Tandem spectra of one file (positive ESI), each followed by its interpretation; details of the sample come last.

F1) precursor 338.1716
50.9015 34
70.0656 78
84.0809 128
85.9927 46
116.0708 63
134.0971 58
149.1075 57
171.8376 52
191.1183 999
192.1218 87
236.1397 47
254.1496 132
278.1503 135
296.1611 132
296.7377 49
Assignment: The ion is C16H24N3O5+. Class: Carboxylic acids and derivatives. Confidence 0.94. It comes off at 156 s.
Peak assignments: m/z 70.0656 C4H8N+; m/z 84.0809 C5H10N+; m/z 116.0708 C5H10NO2+; m/z 134.0971 C9H12N+; m/z 149.1075 C9H13N2+ (loss of C7H11NO5); m/z 191.1183 C11H15N2O+ (loss of C5H9NO4); m/z 236.1397 C12H18N3O2+ (loss of C4H6O3); m/z 254.1496 C12H20N3O3+ (loss of C4H4O2); m/z 278.1503 C14H20N3O3+ (loss of C2H4O2); m/z 296.1611 C14H22N3O4+ (loss of C2H2O)

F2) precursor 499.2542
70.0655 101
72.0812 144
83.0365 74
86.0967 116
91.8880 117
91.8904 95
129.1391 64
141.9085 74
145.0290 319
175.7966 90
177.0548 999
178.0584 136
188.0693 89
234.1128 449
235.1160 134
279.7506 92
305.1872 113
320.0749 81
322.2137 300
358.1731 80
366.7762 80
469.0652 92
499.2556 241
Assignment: C24H36N4NaO6+; most likely C24H36N4O6 as [M+Na]+. No structure assigned. Another ion of the same compound would help confirm this. Confidence 0.93. It comes off at 171 s.
Peak assignments: m/z 70.0655 C4H8N+; m/z 72.0812 C4H10N+; m/z 86.0967 C5H12N+; m/z 129.1391 C7H17N2+; m/z 145.0290 C9H5O2+; m/z 177.0548 C10H9O3+; m/z 188.0693 C9H11NNaO2+; m/z 234.1128 C13H16NO3+; m/z 358.1731 C17H25N3NaO4+ (loss of C7H11NO2); m/z 499.2556 precursor

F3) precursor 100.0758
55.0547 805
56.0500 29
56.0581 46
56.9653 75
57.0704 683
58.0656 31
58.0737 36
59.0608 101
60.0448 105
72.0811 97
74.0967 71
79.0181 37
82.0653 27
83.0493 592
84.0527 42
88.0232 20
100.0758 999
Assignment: The ion is C5H10NO+. Confidence 1.00. It comes off at 190 s.
Peak assignments: m/z 55.0547 C4H7+ (loss of CH3NO); m/z 57.0704 C4H9+ (loss of HNCO); m/z 60.0448 C2H6NO+ (loss of C3H4); m/z 72.0811 C4H10N+ (loss of CO); m/z 83.0493 C5H7O+ (loss of NH3); m/z 100.0758 precursor

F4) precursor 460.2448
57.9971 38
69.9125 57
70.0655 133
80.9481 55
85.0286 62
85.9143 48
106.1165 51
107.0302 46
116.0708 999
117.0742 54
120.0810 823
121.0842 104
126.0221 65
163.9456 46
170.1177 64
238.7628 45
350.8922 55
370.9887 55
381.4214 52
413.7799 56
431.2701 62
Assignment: C24H34N3O6+; most likely C24H33N3O6 as [M+H]+. No structure assigned. Confidence 0.93. It comes off at 247 s.
Peak assignments: m/z 70.0655 C4H8N+; m/z 85.0286 C4H5O2+; m/z 116.0708 C5H10NO2+; m/z 120.0810 C8H10N+; m/z 170.1177 C9H16NO2+

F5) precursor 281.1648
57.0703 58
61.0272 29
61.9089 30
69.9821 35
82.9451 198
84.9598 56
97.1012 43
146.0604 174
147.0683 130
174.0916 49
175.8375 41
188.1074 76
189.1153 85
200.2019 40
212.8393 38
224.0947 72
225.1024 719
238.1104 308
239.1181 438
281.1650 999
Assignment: Ion formula probably C18H21N2O+. Confidence 0.73. It comes off at 267 s.
Peak assignments: m/z 57.0703 C4H9+; m/z 97.1012 C7H13+ (loss of C11H8N2O); m/z 146.0604 C9H8NO+ (loss of C9H13N); m/z 147.0683 C9H9NO+•; m/z 174.0916 C11H12NO+ (loss of C7H9N); m/z 188.1074 C12H14NO+ (loss of C6H7N); m/z 189.1153 C12H15NO+•; m/z 225.1024 C14H13N2O+ (loss of C4H8); m/z 238.1104 C15H14N2O+•; m/z 239.1181 C15H15N2O+ (loss of C3H6); m/z 281.1650 precursor

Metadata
Sample origin: Mus musculus
Mass spectrometer: Q Exactive
Material: feces
Treatment: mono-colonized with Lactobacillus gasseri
Data set: Mono-Colonized GF Reporter Mice
